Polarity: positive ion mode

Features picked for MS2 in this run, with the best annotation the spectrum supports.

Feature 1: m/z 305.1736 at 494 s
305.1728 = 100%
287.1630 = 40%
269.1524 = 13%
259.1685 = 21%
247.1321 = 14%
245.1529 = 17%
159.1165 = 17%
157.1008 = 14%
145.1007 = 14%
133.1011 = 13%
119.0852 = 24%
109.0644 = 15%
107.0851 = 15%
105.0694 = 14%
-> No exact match. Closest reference: parthenolide, C=C1C(=O)OC2C1CCC(C)=CCCC1(C)OC21 ([M+H]+ 249.1485), shifted by +56.0262 (+C3H4O). So [M+H]+ of C18H24O4. Treat the relationship as a lead only.
Peak assignments: 105.0694 C8H9+ | 107.0851 C8H11+ (loss of C10H14O4) | 109.0644 C7H9O+ (loss of C11H16O3) | 119.0852 C9H11+ (loss of C9H14O4) | 157.1008 C12H13+ (loss of C6H12O4) | 159.1165 C12H15+ (loss of C6H10O4) | 245.1529 C16H21O2+ (loss of C2H4O2) | 247.1321 C15H19O3+ (loss of C3H6O) | 259.1685 C17H23O2+ (loss of CH2O2) | 269.1524 C18H21O2+ (loss of 2 H2O) | 287.1630 C18H23O3+ (loss of H2O) | 305.1728 C18H25O4+ precursor

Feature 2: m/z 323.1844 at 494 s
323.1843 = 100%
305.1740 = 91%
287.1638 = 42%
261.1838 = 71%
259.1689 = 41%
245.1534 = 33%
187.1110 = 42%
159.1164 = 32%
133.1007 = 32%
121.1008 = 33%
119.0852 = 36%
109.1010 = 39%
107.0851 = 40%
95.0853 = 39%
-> Ion C18H27O5+, likely [M+H]+ of C18H26O5; structure open. Estimated probability 0.84.
Peak assignments: 95.0853 C7H11+ | 107.0851 C8H11+ | 109.1010 C8H13+ | 119.0852 C9H11+ | 159.1164 C12H15+ (loss of C6H12O5) | 187.1110 C13H15O+ (loss of C5H12O4) | 245.1534 C16H21O2+ (loss of C2H6O3) | 259.1689 C17H23O2+ (loss of CH2O2 + H2O) | 261.1838 C17H25O2+ (loss of CH2O3) | 287.1638 C18H23O3+ (loss of 2 H2O) | 305.1740 C18H25O4+ (loss of H2O) | 323.1843 C18H27O5+ precursor

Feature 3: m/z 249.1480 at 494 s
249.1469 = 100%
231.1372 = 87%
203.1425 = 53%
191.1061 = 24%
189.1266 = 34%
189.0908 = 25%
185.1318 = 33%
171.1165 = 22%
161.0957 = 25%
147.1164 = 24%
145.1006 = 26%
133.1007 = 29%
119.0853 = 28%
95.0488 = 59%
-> Ion C15H21O3+, likely [M+H]+ of C15H20O3; structure open. Class: Prenol lipids. Estimated probability 0.81.
Peak assignments: 95.0488 C6H7O+ (loss of C9H14O2) | 119.0853 C9H11+ (loss of C6H10O3) | 147.1164 C11H15+ (loss of C4H6O3) | 161.0957 C11H13O+ (loss of C4H8O2) | 171.1165 C13H15+ (loss of C2H6O3) | 185.1318 C14H17+ (loss of CH2O2 + H2O) | 189.0908 C12H13O2+ (loss of C3H8O) | 189.1266 C13H17O+ (loss of C2H4O2) | 191.1061 C12H15O2+ (loss of C3H6O) | 203.1425 C14H19O+ (loss of CH2O2) | 231.1372 C15H19O2+ (loss of H2O) | 249.1469 C15H21O3+ precursor

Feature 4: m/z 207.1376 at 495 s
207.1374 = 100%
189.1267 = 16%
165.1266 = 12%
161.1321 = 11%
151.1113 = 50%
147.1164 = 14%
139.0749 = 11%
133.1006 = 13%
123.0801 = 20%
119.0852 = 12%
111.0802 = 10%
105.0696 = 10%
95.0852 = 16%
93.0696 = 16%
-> Composition C13H19O2+; not identified further. Estimated probability 1.00.
Peak assignments: 93.0696 C7H9+ (loss of C6H10O2) | 95.0852 C7H11+ (loss of C6H8O2) | 105.0696 C8H9+ (loss of C5H10O2) | 111.0802 C7H11O+ (loss of C6H8O) | 119.0852 C9H11+ (loss of C4H8O2) | 123.0801 C8H11O+ (loss of C5H8O) | 139.0749 C8H11O2+ (loss of C5H8) | 147.1164 C11H15+ (loss of C2H4O2) | 151.1113 C10H15O+ (loss of C3H4O) | 161.1321 C12H17+ (loss of CH2O2) | 165.1266 C11H17O+ (loss of C2H2O) | 189.1267 C13H17O+ (loss of H2O) | 207.1374 C13H19O2+ precursor

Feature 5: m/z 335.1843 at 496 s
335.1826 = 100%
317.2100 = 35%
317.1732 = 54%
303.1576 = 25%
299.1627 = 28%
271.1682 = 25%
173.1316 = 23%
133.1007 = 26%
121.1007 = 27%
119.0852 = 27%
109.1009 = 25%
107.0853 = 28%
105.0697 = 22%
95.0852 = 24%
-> Composition C19H27O5+; not identified further. Estimated probability 1.00.
Peak assignments: 95.0852 C7H11+ | 105.0697 C8H9+ | 107.0853 C8H11+ | 109.1009 C8H13+ | 119.0852 C9H11+ | 173.1316 C13H17+ (loss of C6H10O5) | 271.1682 C18H23O2+ (loss of CH2O2 + H2O) | 299.1627 C19H23O3+ (loss of 2 H2O) | 303.1576 C18H23O4+ (loss of CH4O) | 317.1732 C19H25O4+ (loss of H2O) | 335.1826 C19H27O5+ precursor

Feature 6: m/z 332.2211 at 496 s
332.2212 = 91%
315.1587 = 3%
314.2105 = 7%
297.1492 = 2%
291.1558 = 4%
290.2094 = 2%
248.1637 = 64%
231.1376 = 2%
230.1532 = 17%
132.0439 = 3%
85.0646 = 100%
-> Composition C20H30NO3+; not identified further. Estimated probability 1.00.
Peak assignments: 85.0646 C5H9O+ | 230.1532 C15H20NO+ (loss of C5H10O2) | 248.1637 C15H22NO2+ (loss of C5H8O) | 314.2105 C20H28NO2+ (loss of H2O) | 332.2212 C20H30NO3+ precursor

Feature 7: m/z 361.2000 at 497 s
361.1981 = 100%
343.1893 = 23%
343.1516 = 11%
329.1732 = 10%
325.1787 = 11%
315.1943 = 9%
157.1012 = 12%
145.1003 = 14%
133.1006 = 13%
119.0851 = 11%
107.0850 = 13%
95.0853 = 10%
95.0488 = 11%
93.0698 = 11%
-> Composition C21H29O5+; not identified further. Estimated probability 1.00.
Peak assignments: 93.0698 C7H9+ | 95.0488 C6H7O+ | 95.0853 C7H11+ | 107.0850 C8H11+ | 119.0851 C9H11+ | 157.1012 C12H13+ | 315.1943 C20H27O3+ (loss of CH2O2) | 325.1787 C21H25O3+ (loss of 2 H2O) | 329.1732 C20H25O4+ (loss of CH4O) | 343.1893 C21H27O4+ (loss of H2O) | 361.1981 C21H29O5+ precursor

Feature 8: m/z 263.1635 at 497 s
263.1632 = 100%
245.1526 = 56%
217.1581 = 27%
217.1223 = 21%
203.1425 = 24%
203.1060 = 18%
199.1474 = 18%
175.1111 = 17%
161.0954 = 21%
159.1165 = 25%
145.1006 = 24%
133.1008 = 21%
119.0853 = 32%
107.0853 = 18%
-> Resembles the [M+H]+ spectrum of parthenolide (C=C1C(=O)OC2C1CCC(C)=CCCC1(C)OC21, m/z 249.1485); the precursor differs by +CH2. Likely C16H22O3, observed as [M+H]+. Probably one more CH2 (methylated form or homolog); the site is not known. Treat the relationship as a lead only.
Peak assignments: 107.0853 C8H11+ (loss of C8H12O3) | 119.0853 C9H11+ (loss of C7H12O3) | 159.1165 C12H15+ (loss of C4H8O3) | 161.0954 C11H13O+ (loss of C5H10O2) | 175.1111 C12H15O+ (loss of C4H8O2) | 199.1474 C15H19+ (loss of CH2O2 + H2O) | 203.1060 C13H15O2+ (loss of C3H8O) | 203.1425 C14H19O+ (loss of C2H4O2) | 217.1223 C14H17O2+ (loss of C2H6O) | 217.1581 C15H21O+ (loss of CH2O2) | 245.1526 C16H21O2+ (loss of H2O) | 263.1632 C16H23O3+ precursor

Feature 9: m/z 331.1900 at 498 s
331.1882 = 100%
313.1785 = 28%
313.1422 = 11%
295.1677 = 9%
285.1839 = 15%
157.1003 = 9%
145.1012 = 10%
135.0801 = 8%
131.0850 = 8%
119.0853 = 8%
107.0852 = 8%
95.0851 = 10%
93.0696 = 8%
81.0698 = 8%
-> Composition C20H27O4+; not identified further. Estimated probability 1.00.
Peak assignments: 81.0698 C6H9+ | 93.0696 C7H9+ | 95.0851 C7H11+ | 107.0852 C8H11+ | 119.0853 C9H11+ | 131.0850 C10H11+ | 135.0801 C9H11O+ (loss of C11H16O3) | 157.1003 C12H13+ (loss of C8H14O4) | 285.1839 C19H25O2+ (loss of CH2O2) | 295.1677 C20H23O2+ (loss of 2 H2O) | 313.1785 C20H25O3+ (loss of H2O) | 331.1882 C20H27O4+ precursor

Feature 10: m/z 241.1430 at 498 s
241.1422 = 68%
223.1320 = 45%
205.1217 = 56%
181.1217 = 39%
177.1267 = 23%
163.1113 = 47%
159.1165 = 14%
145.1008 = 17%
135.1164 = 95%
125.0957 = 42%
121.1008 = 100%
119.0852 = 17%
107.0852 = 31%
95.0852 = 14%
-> Ion C13H21O4+, likely [M+H]+ of C13H20O4; structure open. Estimated probability 0.96.
Peak assignments: 95.0852 C7H11+ (loss of C6H10O4) | 107.0852 C8H11+ (loss of C5H10O4) | 119.0852 C9H11+ (loss of C4H10O4) | 125.0957 C8H13O+ (loss of C5H8O3) | 135.1164 C10H15+ (loss of C3H6O4) | 159.1165 C12H15+ (loss of CH6O4) | 163.1113 C11H15O+ (loss of C2H6O3) | 177.1267 C12H17O+ (loss of CH2O2 + H2O) | 181.1217 C11H17O2+ (loss of C2H4O2) | 205.1217 C13H17O2+ (loss of 2 H2O) | 223.1320 C13H19O3+ (loss of H2O) | 241.1422 C13H21O4+ precursor

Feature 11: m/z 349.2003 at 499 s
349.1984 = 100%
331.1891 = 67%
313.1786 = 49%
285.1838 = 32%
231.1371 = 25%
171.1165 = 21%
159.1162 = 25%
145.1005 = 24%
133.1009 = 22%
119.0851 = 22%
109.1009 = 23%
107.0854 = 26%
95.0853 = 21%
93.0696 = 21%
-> Ion C20H29O5+, likely [M+H]+ of C20H28O5; structure open. Estimated probability 0.88.
Peak assignments: 93.0696 C7H9+ | 95.0853 C7H11+ | 107.0854 C8H11+ | 109.1009 C8H13+ | 119.0851 C9H11+ | 159.1162 C12H15+ (loss of C8H14O5) | 171.1165 C13H15+ (loss of C7H14O5) | 231.1371 C15H19O2+ (loss of C5H10O3) | 285.1838 C19H25O2+ (loss of CH2O2 + H2O) | 313.1786 C20H25O3+ (loss of 2 H2O) | 331.1891 C20H27O4+ (loss of H2O) | 349.1984 C20H29O5+ precursor

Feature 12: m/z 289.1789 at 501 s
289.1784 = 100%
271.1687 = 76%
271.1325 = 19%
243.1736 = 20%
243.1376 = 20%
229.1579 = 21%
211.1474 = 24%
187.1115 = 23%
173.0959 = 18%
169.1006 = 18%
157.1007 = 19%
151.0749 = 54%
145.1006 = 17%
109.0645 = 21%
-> Composition C18H25O3+; not identified further. Estimated probability 1.00.
Peak assignments: 109.0645 C7H9O+ (loss of C11H16O2) | 151.0749 C9H11O2+ (loss of C9H14O) | 157.1007 C12H13+ (loss of C6H12O3) | 169.1006 C13H13+ (loss of C5H12O3) | 173.0959 C12H13O+ (loss of C6H12O2) | 187.1115 C13H15O+ (loss of C5H10O2) | 211.1474 C16H19+ (loss of C2H6O3) | 229.1579 C16H21O+ (loss of C2H4O2) | 243.1376 C16H19O2+ (loss of C2H6O) | 243.1736 C17H23O+ (loss of CH2O2) | 271.1687 C18H23O2+ (loss of H2O) | 289.1784 C18H25O3+ precursor

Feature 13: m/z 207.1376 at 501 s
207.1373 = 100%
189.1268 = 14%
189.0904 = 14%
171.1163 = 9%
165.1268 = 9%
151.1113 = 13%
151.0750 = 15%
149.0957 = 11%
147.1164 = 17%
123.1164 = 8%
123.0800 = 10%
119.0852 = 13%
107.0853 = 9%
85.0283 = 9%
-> Composition C13H19O2+; not identified further. Estimated probability 1.00.
Peak assignments: 85.0283 C4H5O2+ (loss of C9H14) | 107.0853 C8H11+ (loss of C5H8O2) | 119.0852 C9H11+ (loss of C4H8O2) | 123.0800 C8H11O+ (loss of C5H8O) | 123.1164 C9H15+ (loss of C4H4O2) | 147.1164 C11H15+ (loss of C2H4O2) | 149.0957 C10H13O+ (loss of C3H6O) | 151.0750 C9H11O2+ (loss of C4H8) | 151.1113 C10H15O+ (loss of C3H4O) | 165.1268 C11H17O+ (loss of C2H2O) | 171.1163 C13H15+ (loss of 2 H2O) | 189.1268 C13H17O+ (loss of H2O) | 207.1373 C13H19O2+ precursor

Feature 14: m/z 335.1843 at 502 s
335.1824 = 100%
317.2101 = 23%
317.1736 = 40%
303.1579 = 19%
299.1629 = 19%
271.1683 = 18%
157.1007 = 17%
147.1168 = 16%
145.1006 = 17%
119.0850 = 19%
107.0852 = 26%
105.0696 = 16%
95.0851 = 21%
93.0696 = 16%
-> Composition C19H27O5+; not identified further. Estimated probability 0.99.
Peak assignments: 93.0696 C7H9+ | 95.0851 C7H11+ | 105.0696 C8H9+ | 107.0852 C8H11+ | 119.0850 C9H11+ | 147.1168 C11H15+ (loss of C8H12O5) | 157.1007 C12H13+ (loss of C7H14O5) | 271.1683 C18H23O2+ (loss of CH2O2 + H2O) | 299.1629 C19H23O3+ (loss of 2 H2O) | 303.1579 C18H23O4+ (loss of CH4O) | 317.1736 C19H25O4+ (loss of H2O) | 335.1824 C19H27O5+ precursor

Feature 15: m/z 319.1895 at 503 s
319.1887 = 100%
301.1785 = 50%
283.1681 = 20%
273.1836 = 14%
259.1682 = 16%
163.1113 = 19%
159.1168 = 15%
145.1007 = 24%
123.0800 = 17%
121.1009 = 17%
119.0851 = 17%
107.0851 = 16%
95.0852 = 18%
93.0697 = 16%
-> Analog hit: parthenolide | C=C1C(=O)OC2C1CCC(C)=CCCC1(C)OC21 | [M+H]+ | delta +70.0419 | +C4H6O. Ion C19H27O4+, neutral C19H26O4. The scaffold is a hypothesis.
Peak assignments: 93.0697 C7H9+ | 95.0852 C7H11+ | 107.0851 C8H11+ | 119.0851 C9H11+ | 123.0800 C8H11O+ (loss of C11H16O3) | 159.1168 C12H15+ (loss of C7H12O4) | 163.1113 C11H15O+ (loss of C8H12O3) | 259.1682 C17H23O2+ (loss of C2H4O2) | 273.1836 C18H25O2+ (loss of CH2O2) | 283.1681 C19H23O2+ (loss of 2 H2O) | 301.1785 C19H25O3+ (loss of H2O) | 319.1887 C19H27O4+ precursor

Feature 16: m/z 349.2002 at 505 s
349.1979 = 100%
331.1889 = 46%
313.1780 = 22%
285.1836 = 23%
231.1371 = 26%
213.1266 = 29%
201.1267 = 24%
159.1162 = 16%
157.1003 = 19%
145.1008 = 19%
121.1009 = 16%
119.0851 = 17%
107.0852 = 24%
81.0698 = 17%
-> Composition C20H29O5+; not identified further. Estimated probability 1.00.
Peak assignments: 81.0698 C6H9+ | 107.0852 C8H11+ | 119.0851 C9H11+ | 157.1003 C12H13+ (loss of C8H16O5) | 159.1162 C12H15+ (loss of C8H14O5) | 201.1267 C14H17O+ (loss of C6H12O4) | 213.1266 C15H17O+ (loss of C5H12O4) | 231.1371 C15H19O2+ (loss of C5H10O3) | 285.1836 C19H25O2+ (loss of CH2O2 + H2O) | 313.1780 C20H25O3+ (loss of 2 H2O) | 331.1889 C20H27O4+ (loss of H2O) | 349.1979 C20H29O5+ precursor

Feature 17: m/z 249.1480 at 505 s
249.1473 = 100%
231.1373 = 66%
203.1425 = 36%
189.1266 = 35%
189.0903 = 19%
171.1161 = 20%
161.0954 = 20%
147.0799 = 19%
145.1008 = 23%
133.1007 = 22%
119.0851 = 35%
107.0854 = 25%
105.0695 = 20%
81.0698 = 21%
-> Ion C15H21O3+, likely [M+H]+ of C15H20O3; structure open. Class: Prenol lipids. Estimated probability 0.81.
Peak assignments: 81.0698 C6H9+ (loss of C9H12O3) | 105.0695 C8H9+ (loss of C7H12O3) | 107.0854 C8H11+ (loss of C7H10O3) | 119.0851 C9H11+ (loss of C6H10O3) | 147.0799 C10H11O+ (loss of C5H10O2) | 161.0954 C11H13O+ (loss of C4H8O2) | 171.1161 C13H15+ (loss of C2H6O3) | 189.0903 C12H13O2+ (loss of C3H8O) | 189.1266 C13H17O+ (loss of C2H4O2) | 203.1425 C14H19O+ (loss of CH2O2) | 231.1373 C15H19O2+ (loss of H2O) | 249.1473 C15H21O3+ precursor

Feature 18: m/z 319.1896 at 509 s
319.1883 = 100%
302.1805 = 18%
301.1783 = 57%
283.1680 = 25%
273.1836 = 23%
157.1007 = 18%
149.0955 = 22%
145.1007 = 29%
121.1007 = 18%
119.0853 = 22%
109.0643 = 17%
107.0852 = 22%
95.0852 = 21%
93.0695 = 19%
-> Composition C19H27O4+; not identified further. Estimated probability 1.00.
Peak assignments: 93.0695 C7H9+ | 95.0852 C7H11+ | 107.0852 C8H11+ | 109.0643 C7H9O+ | 119.0853 C9H11+ | 149.0955 C10H13O+ (loss of C9H14O3) | 157.1007 C12H13+ (loss of C7H14O4) | 273.1836 C18H25O2+ (loss of CH2O2) | 283.1680 C19H23O2+ (loss of 2 H2O) | 301.1783 C19H25O3+ (loss of H2O) | 319.1883 C19H27O4+ precursor

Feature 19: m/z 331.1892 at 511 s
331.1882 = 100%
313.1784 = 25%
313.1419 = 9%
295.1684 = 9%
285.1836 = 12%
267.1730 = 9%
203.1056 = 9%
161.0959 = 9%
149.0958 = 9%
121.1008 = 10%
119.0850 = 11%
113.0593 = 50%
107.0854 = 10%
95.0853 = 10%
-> Composition C20H27O4+; not identified further. Estimated probability 1.00.
Peak assignments: 95.0853 C7H11+ | 107.0854 C8H11+ | 113.0593 C6H9O2+ | 119.0850 C9H11+ | 149.0958 C10H13O+ (loss of C10H14O3) | 161.0959 C11H13O+ (loss of C9H14O3) | 203.1056 C13H15O2+ (loss of C7H12O2) | 267.1730 C19H23O+ (loss of CH2O2 + H2O) | 285.1836 C19H25O2+ (loss of CH2O2) | 295.1684 C20H23O2+ (loss of 2 H2O) | 313.1784 C20H25O3+ (loss of H2O) | 331.1882 C20H27O4+ precursor

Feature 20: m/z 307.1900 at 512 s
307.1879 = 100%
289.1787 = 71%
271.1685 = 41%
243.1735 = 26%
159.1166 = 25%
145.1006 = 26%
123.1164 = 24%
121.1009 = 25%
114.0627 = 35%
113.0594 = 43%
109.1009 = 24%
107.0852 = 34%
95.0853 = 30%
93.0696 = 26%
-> Composition C18H27O4+; not identified further. Estimated probability 1.00.
Peak assignments: 93.0696 C7H9+ | 95.0853 C7H11+ | 107.0852 C8H11+ | 109.1009 C8H13+ (loss of C10H14O4) | 113.0594 C6H9O2+ (loss of C12H18O2) | 123.1164 C9H15+ (loss of C9H12O4) | 159.1166 C12H15+ (loss of C6H12O4) | 243.1735 C17H23O+ (loss of CH2O2 + H2O) | 271.1685 C18H23O2+ (loss of 2 H2O) | 289.1787 C18H25O3+ (loss of H2O) | 307.1879 C18H27O4+ precursor

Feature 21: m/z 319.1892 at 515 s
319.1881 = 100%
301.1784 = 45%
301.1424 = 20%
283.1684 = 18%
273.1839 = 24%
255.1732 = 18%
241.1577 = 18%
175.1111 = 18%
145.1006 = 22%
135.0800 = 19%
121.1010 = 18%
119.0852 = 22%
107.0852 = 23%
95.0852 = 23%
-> Composition C19H27O4+; not identified further. Estimated probability 1.00.
Peak assignments: 95.0852 C7H11+ | 107.0852 C8H11+ | 119.0852 C9H11+ | 135.0800 C9H11O+ (loss of C10H16O3) | 175.1111 C12H15O+ (loss of C7H12O3) | 241.1577 C17H21O+ (loss of C2H6O3) | 255.1732 C18H23O+ (loss of CH2O2 + H2O) | 273.1839 C18H25O2+ (loss of CH2O2) | 283.1684 C19H23O2+ (loss of 2 H2O) | 301.1784 C19H25O3+ (loss of H2O) | 319.1881 C19H27O4+ precursor

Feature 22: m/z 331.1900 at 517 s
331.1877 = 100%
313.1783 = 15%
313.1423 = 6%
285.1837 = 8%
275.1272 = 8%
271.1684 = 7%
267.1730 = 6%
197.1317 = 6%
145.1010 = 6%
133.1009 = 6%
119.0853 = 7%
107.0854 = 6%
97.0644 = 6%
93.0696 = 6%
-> Composition C20H27O4+; not identified further. Estimated probability 1.00.
Peak assignments: 93.0696 C7H9+ | 97.0644 C6H9O+ | 107.0854 C8H11+ | 119.0853 C9H11+ | 197.1317 C15H17+ (loss of C5H10O4) | 267.1730 C19H23O+ (loss of CH2O2 + H2O) | 271.1684 C18H23O2+ (loss of C2H4O2) | 275.1272 C16H19O4+ (loss of C4H8) | 285.1837 C19H25O2+ (loss of CH2O2) | 313.1783 C20H25O3+ (loss of H2O) | 331.1877 C20H27O4+ precursor

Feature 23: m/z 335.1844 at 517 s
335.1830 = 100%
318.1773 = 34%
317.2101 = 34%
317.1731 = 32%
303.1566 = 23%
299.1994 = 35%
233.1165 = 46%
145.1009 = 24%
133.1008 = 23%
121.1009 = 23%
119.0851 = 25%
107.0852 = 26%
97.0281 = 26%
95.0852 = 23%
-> Composition C19H27O5+; not identified further. Estimated probability 0.99.
Peak assignments: 95.0852 C7H11+ | 97.0281 C5H5O2+ | 107.0852 C8H11+ | 119.0851 C9H11+ | 233.1165 C14H17O3+ (loss of C5H10O2) | 317.1731 C19H25O4+ (loss of H2O) | 335.1830 C19H27O5+ precursor

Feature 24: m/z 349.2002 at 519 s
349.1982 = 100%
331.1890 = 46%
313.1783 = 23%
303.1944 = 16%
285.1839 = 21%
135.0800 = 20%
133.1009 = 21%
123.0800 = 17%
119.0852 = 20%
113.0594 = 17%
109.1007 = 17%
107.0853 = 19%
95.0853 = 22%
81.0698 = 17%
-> Composition C20H29O5+; not identified further. Estimated probability 1.00.
Peak assignments: 81.0698 C6H9+ | 95.0853 C7H11+ | 107.0853 C8H11+ | 109.1007 C8H13+ | 113.0594 C6H9O2+ | 119.0852 C9H11+ | 123.0800 C8H11O+ | 135.0800 C9H11O+ | 285.1839 C19H25O2+ (loss of CH2O2 + H2O) | 303.1944 C19H27O3+ (loss of CH2O2) | 313.1783 C20H25O3+ (loss of 2 H2O) | 331.1890 C20H27O4+ (loss of H2O) | 349.1982 C20H29O5+ precursor

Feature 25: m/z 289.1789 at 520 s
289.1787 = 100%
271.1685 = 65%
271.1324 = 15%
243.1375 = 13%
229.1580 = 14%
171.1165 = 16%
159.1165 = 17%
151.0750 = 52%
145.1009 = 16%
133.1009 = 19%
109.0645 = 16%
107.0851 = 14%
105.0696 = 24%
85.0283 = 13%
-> Composition C18H25O3+; not identified further. Estimated probability 1.00.
Peak assignments: 85.0283 C4H5O2+ | 105.0696 C8H9+ (loss of C10H16O3) | 107.0851 C8H11+ (loss of C10H14O3) | 109.0645 C7H9O+ (loss of C11H16O2) | 151.0750 C9H11O2+ (loss of C9H14O) | 159.1165 C12H15+ (loss of C6H10O3) | 171.1165 C13H15+ (loss of C5H10O3) | 229.1580 C16H21O+ (loss of C2H4O2) | 243.1375 C16H19O2+ (loss of C2H6O) | 271.1685 C18H23O2+ (loss of H2O) | 289.1787 C18H25O3+ precursor

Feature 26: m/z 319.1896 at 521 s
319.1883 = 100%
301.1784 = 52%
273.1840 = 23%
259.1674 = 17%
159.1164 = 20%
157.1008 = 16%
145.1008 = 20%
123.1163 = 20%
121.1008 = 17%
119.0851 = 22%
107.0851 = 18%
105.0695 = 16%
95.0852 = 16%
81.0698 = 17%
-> Composition C19H27O4+; not identified further. Estimated probability 1.00.
Peak assignments: 81.0698 C6H9+ | 95.0852 C7H11+ | 105.0695 C8H9+ | 107.0851 C8H11+ | 119.0851 C9H11+ | 123.1163 C9H15+ (loss of C10H12O4) | 157.1008 C12H13+ (loss of C7H14O4) | 159.1164 C12H15+ (loss of C7H12O4) | 273.1840 C18H25O2+ (loss of CH2O2) | 301.1784 C19H25O3+ (loss of H2O) | 319.1883 C19H27O4+ precursor

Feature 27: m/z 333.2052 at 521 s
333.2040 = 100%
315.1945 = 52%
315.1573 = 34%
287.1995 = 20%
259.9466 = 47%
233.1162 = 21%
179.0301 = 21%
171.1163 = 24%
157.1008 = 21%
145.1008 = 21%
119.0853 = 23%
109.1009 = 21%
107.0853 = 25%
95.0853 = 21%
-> Composition C20H29O4+; not identified further. Estimated probability 1.00.
Peak assignments: 95.0853 C7H11+ | 107.0853 C8H11+ | 109.1009 C8H13+ | 119.0853 C9H11+ | 157.1008 C12H13+ (loss of C8H16O4) | 171.1163 C13H15+ (loss of C7H14O4) | 233.1162 C14H17O3+ (loss of C6H12O) | 287.1995 C19H27O2+ (loss of CH2O2) | 315.1945 C20H27O3+ (loss of H2O) | 333.2040 C20H29O4+ precursor

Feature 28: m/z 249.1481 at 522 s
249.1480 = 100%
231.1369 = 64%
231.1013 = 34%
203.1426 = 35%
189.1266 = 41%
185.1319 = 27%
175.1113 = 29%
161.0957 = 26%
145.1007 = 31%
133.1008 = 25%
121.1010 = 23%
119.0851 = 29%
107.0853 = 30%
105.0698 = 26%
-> Composition C15H21O3+; not identified further. Class: Prenol lipids. Estimated probability 1.00.
Peak assignments: 105.0698 C8H9+ (loss of C7H12O3) | 107.0853 C8H11+ (loss of C7H10O3) | 119.0851 C9H11+ (loss of C6H10O3) | 161.0957 C11H13O+ (loss of C4H8O2) | 175.1113 C12H15O+ (loss of C3H6O2) | 185.1319 C14H17+ (loss of CH2O2 + H2O) | 189.1266 C13H17O+ (loss of C2H4O2) | 203.1426 C14H19O+ (loss of CH2O2) | 231.1369 C15H19O2+ (loss of H2O) | 249.1480 C15H21O3+ precursor

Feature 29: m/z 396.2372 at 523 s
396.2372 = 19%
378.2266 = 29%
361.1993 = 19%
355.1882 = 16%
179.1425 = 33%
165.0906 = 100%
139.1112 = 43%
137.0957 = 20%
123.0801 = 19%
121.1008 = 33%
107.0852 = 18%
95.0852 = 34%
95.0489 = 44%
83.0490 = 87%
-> Composition C21H34NO6+; not identified further. Estimated probability 1.00.
Peak assignments: 83.0490 C5H7O+ | 95.0489 C6H7O+ | 95.0852 C7H11+ | 107.0852 C8H11+ | 123.0801 C8H11O+ | 137.0957 C9H13O+ | 139.1112 C9H15O+ | 165.0906 C10H13O2+ | 179.1425 C12H19O+ | 361.1993 C21H29O5+ (loss of H2O + NH3) | 378.2266 C21H32NO5+ (loss of H2O) | 396.2372 C21H34NO6+ precursor

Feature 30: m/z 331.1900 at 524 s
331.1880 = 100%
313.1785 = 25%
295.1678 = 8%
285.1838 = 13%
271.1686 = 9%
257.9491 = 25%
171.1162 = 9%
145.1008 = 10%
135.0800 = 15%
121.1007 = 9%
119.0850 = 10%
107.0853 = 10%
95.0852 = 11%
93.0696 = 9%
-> Composition C20H27O4+; not identified further. Estimated probability 1.00.
Peak assignments: 93.0696 C7H9+ | 95.0852 C7H11+ | 107.0853 C8H11+ | 119.0850 C9H11+ | 135.0800 C9H11O+ (loss of C11H16O3) | 171.1162 C13H15+ (loss of C7H12O4) | 271.1686 C18H23O2+ (loss of C2H4O2) | 285.1838 C19H25O2+ (loss of CH2O2) | 295.1678 C20H23O2+ (loss of 2 H2O) | 313.1785 C20H25O3+ (loss of H2O) | 331.1880 C20H27O4+ precursor

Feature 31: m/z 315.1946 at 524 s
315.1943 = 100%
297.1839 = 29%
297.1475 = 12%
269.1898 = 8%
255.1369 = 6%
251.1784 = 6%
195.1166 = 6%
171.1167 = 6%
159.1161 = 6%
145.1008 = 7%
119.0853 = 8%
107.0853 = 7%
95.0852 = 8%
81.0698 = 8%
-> Composition C20H27O3+; not identified further. Estimated probability 1.00.
Peak assignments: 81.0698 C6H9+ | 95.0852 C7H11+ | 107.0853 C8H11+ | 119.0853 C9H11+ (loss of C11H16O3) | 159.1161 C12H15+ (loss of C8H12O3) | 171.1167 C13H15+ (loss of C7H12O3) | 195.1166 C15H15+ (loss of C5H12O3) | 251.1784 C19H23+ (loss of CH2O2 + H2O) | 255.1369 C17H19O2+ (loss of C3H8O) | 269.1898 C19H25O+ (loss of CH2O2) | 297.1839 C20H25O2+ (loss of H2O) | 315.1943 C20H27O3+ precursor

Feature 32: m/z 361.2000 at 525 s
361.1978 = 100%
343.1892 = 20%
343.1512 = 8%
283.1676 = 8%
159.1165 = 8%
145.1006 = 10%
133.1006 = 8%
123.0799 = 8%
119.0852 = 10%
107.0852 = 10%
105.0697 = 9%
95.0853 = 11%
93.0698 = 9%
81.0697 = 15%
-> Composition C21H29O5+; not identified further. Estimated probability 1.00.
Peak assignments: 81.0697 C6H9+ | 93.0698 C7H9+ | 95.0853 C7H11+ | 105.0697 C8H9+ | 107.0852 C8H11+ | 119.0852 C9H11+ | 123.0799 C8H11O+ | 159.1165 C12H15+ | 283.1676 C19H23O2+ (loss of C2H6O3) | 343.1892 C21H27O4+ (loss of H2O) | 361.1978 C21H29O5+ precursor

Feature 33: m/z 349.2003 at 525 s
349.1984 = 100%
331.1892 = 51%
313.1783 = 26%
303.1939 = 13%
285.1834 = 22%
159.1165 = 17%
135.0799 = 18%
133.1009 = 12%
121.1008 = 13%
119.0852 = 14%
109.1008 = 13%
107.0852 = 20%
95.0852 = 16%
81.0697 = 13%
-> Ion C20H29O5+, likely [M+H]+ of C20H28O5; structure open. Estimated probability 0.88.
Peak assignments: 81.0697 C6H9+ | 95.0852 C7H11+ | 107.0852 C8H11+ | 109.1008 C8H13+ | 119.0852 C9H11+ | 135.0799 C9H11O+ | 159.1165 C12H15+ (loss of C8H14O5) | 285.1834 C19H25O2+ (loss of CH2O2 + H2O) | 303.1939 C19H27O3+ (loss of CH2O2) | 313.1783 C20H25O3+ (loss of 2 H2O) | 331.1892 C20H27O4+ (loss of H2O) | 349.1984 C20H29O5+ precursor
